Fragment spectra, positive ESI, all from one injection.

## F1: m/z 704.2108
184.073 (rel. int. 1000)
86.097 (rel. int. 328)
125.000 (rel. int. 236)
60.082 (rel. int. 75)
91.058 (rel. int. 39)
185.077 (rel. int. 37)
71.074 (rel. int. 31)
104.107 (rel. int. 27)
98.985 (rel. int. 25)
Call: No annotation. Retention time: 888 s.

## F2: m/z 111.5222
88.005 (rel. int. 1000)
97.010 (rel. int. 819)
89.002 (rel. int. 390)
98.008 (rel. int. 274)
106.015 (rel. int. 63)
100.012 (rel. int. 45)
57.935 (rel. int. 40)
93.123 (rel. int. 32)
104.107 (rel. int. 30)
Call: No annotation. Retention time: 798 s.

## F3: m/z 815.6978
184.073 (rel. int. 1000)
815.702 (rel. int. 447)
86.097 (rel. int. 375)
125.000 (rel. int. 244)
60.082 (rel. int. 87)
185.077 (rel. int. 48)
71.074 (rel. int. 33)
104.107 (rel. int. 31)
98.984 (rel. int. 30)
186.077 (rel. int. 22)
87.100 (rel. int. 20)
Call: sphingomyelin; SM 42:1;O2; C47H95N2O6P; [M+H]+. Only the total of carbons and double bonds is known. Retention time: 844 s.

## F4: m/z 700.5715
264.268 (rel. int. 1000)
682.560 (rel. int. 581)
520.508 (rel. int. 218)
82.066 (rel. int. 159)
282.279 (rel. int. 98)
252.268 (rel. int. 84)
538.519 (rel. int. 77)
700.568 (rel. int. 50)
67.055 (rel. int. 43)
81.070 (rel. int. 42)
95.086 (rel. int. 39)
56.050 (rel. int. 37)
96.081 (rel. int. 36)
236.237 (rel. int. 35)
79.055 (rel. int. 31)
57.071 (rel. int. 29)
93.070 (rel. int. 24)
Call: HexCer 18:1;O2/16:0, C40H77NO8, [M+H]+; hexosylceramide by its class-specific fragments. Retention time: 855 s.

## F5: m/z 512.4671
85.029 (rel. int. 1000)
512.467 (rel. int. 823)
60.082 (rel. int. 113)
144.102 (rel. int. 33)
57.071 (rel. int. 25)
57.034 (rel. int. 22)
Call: The ion is C31H62NO4+. Class: Fatty Acyls. Estimated probability 1.00. Retention time: 826 s.

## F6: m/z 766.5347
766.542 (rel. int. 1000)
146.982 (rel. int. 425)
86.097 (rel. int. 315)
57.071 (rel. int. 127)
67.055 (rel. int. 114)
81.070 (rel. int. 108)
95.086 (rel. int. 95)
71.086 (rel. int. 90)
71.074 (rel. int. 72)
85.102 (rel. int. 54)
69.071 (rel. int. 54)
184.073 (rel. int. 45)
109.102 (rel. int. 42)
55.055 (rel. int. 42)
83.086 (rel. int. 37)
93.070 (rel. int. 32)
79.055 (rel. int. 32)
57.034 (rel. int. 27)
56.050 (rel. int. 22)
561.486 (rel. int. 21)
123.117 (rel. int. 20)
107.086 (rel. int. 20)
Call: Ion C41H78NNaO8P+, likely [M+Na]+ of C41H78NO8P; structure open. Estimated probability 0.96. Retention time: 875 s.

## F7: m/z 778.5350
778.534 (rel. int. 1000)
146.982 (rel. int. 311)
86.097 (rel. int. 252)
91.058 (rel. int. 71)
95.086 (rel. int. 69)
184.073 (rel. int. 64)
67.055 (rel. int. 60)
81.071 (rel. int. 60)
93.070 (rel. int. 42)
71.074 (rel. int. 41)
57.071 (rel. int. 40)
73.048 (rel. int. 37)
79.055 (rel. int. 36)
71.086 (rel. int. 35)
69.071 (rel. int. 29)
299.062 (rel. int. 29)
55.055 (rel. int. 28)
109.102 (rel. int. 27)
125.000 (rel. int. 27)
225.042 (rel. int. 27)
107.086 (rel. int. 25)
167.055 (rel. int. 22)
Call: Lipid PC 34:3 (C42H78NO8P, [M+Na]+); chains and positions are not fixed. Estimated probability 0.91. Retention time: 844 s.

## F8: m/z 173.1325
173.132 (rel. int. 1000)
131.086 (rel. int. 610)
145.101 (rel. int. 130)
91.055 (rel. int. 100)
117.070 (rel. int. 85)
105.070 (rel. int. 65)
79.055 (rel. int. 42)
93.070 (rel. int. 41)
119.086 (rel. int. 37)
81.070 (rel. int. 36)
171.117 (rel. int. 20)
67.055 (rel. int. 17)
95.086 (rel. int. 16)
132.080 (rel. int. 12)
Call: The ion is C13H17+. Estimated probability 0.99. Retention time: 872 s.

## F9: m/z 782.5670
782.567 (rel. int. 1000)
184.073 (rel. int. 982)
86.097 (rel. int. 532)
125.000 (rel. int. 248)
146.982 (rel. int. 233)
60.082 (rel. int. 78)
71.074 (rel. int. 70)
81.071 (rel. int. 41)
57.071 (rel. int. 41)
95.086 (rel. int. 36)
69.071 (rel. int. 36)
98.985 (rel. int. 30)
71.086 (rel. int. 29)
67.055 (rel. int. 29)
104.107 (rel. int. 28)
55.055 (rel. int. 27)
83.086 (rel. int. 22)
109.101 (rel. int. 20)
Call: The ion is C42H82NNaO8P+. Class: Glycerophospholipids. Estimated probability 0.95. Retention time: 847 s.

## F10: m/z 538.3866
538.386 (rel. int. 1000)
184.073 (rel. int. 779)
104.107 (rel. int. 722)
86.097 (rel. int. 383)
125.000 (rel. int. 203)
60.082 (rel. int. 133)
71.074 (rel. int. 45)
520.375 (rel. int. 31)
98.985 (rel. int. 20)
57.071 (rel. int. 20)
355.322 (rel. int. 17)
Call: Fragments are those of a lysophosphatidylcholine. Mass fits LPC 19:0, C27H56NO7P, as [M+H]+. Branching and the place of the chain on the backbone are not determined. Retention time: 812 s.

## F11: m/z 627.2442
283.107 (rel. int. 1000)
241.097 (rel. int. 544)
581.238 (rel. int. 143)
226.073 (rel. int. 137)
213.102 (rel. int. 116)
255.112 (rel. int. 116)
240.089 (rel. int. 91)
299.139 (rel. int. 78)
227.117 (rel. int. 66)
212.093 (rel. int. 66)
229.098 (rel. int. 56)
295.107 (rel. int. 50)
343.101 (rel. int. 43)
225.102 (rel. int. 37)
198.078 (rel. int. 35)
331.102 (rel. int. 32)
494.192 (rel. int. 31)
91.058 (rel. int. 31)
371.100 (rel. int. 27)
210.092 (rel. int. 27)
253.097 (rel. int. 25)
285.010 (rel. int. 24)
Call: Ion C33H30F3N8O2+; neutral C33H29F3N8O2, RDBE 22; structure open. Retention time: 901 s.

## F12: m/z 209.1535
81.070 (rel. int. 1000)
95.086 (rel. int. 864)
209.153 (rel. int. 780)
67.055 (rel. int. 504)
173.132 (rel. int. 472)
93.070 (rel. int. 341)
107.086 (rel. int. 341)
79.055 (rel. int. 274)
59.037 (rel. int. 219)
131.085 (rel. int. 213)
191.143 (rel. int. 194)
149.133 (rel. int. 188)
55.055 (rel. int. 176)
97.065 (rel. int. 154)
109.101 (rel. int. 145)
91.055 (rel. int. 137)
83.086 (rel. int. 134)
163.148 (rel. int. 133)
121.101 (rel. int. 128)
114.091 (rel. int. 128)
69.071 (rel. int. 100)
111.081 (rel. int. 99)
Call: The ion is C13H21O2+. Estimated probability 1.00. Retention time: 871 s.

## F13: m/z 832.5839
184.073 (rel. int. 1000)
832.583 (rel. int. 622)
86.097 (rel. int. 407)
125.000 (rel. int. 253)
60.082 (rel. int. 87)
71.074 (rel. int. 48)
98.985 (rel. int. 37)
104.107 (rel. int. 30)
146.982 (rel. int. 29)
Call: Lipid PC 40:7 (C48H82NO8P, [M+H]+); chains and positions are not fixed. Estimated probability 0.93. Retention time: 800 s.

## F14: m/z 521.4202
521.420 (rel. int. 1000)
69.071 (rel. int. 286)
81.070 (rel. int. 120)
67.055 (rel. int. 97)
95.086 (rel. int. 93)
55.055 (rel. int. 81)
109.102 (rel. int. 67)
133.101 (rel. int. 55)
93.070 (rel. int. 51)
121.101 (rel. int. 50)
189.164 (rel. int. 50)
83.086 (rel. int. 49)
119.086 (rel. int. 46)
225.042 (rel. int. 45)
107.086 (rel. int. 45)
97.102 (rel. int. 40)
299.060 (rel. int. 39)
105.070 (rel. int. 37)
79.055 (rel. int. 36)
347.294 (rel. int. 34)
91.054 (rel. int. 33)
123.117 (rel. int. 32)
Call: The ion is C32H57O5+. Estimated probability 0.93. Retention time: 806 s.

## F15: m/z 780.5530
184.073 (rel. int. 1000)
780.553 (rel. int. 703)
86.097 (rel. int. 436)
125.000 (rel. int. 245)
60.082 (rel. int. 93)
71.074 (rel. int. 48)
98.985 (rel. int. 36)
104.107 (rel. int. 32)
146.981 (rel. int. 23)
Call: The ion is C44H79NO8P+. Class: Glycerophospholipids. Estimated probability 1.00. Retention time: 802 s.

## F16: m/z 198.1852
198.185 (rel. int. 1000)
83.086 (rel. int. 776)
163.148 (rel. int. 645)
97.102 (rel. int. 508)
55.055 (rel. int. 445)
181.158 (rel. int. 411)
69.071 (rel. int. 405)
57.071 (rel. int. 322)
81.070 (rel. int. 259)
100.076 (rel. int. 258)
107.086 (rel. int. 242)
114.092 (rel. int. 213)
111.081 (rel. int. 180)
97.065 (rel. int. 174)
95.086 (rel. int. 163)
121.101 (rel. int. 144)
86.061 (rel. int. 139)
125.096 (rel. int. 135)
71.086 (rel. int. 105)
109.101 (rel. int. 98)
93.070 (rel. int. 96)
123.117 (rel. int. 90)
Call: The ion is C12H24NO+. Estimated probability 1.00. Retention time: 871 s.
Candidates for C12H25NO2 [M+H-H2O]+, with the chance of each: 3-hydroxydodecanamide, CCCCCCCCCC(O)CC(N)=O 0.07 | CCCCCCC(O)CCCCC(N)=O (in silico) 0.03 | something else 0.90

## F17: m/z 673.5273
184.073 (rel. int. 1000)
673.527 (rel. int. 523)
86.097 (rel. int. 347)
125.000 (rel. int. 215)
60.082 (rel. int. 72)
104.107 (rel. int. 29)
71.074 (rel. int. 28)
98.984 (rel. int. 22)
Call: sphingomyelin; SM 32:2;O2; C37H73N2O6P; [M+H]+. Sum composition; the individual chains are not resolved. Retention time: 773 s.

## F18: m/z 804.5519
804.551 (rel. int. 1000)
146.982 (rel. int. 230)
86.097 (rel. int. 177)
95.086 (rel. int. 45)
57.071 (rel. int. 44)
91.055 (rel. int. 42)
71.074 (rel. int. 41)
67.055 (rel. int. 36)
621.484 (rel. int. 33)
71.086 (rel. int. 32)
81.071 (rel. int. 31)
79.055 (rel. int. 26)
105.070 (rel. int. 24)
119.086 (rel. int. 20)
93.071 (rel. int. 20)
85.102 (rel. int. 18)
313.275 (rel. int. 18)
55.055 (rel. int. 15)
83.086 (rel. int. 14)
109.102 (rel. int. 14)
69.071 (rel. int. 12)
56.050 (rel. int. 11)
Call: The ion is C44H80NNaO8P+. Class: Glycerophospholipids. Estimated probability 0.96. Retention time: 917 s.

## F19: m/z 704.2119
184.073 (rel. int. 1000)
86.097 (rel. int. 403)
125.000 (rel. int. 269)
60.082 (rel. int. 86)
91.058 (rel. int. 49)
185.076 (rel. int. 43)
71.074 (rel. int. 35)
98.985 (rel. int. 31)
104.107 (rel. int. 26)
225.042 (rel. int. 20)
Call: Not annotated. Retention time: 869 s.

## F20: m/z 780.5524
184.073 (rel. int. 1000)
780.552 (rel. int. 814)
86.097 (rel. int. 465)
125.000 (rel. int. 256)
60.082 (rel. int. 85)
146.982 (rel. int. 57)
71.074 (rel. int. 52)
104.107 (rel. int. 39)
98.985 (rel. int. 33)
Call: No annotation. Retention time: 840 s.

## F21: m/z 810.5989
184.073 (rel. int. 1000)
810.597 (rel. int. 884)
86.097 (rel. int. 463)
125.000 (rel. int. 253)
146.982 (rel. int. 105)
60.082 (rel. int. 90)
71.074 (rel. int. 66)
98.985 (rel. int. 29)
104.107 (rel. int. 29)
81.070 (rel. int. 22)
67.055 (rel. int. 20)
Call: Unknown. Retention time: 857 s.

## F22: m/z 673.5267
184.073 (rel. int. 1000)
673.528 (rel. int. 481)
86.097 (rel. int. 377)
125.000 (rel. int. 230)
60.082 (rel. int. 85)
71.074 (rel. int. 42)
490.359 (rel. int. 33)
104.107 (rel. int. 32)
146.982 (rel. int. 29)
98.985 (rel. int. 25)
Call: Ion C37H74N2O6P+, likely [M+H]+ of C37H73N2O6P; structure open. Estimated probability 0.98. Retention time: 815 s.

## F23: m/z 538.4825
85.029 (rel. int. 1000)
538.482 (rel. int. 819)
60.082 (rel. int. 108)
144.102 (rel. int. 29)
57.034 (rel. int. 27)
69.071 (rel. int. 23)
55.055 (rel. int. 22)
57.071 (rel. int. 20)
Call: The ion is C33H64NO4+. Class: Fatty Acyls. Estimated probability 0.98. Retention time: 827 s.

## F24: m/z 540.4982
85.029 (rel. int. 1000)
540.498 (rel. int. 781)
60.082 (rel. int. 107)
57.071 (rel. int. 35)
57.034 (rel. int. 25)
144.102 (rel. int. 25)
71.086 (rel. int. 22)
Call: The ion is C33H66NO4+. Class: Fatty Acyls. Estimated probability 1.00. Retention time: 840 s.

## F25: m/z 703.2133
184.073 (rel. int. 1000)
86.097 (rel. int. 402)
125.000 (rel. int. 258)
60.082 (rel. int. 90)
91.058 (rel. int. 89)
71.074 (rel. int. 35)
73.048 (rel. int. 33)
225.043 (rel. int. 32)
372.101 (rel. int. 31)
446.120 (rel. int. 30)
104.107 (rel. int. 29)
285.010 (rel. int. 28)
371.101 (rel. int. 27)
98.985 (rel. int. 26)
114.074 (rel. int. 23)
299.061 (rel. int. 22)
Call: Unknown. Retention time: 894 s.

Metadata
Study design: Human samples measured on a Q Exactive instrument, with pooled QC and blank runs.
Method: Q Exactive
Run type: pooled QC
Data set: data grenoble-08-06-2020-blabla
MassIVE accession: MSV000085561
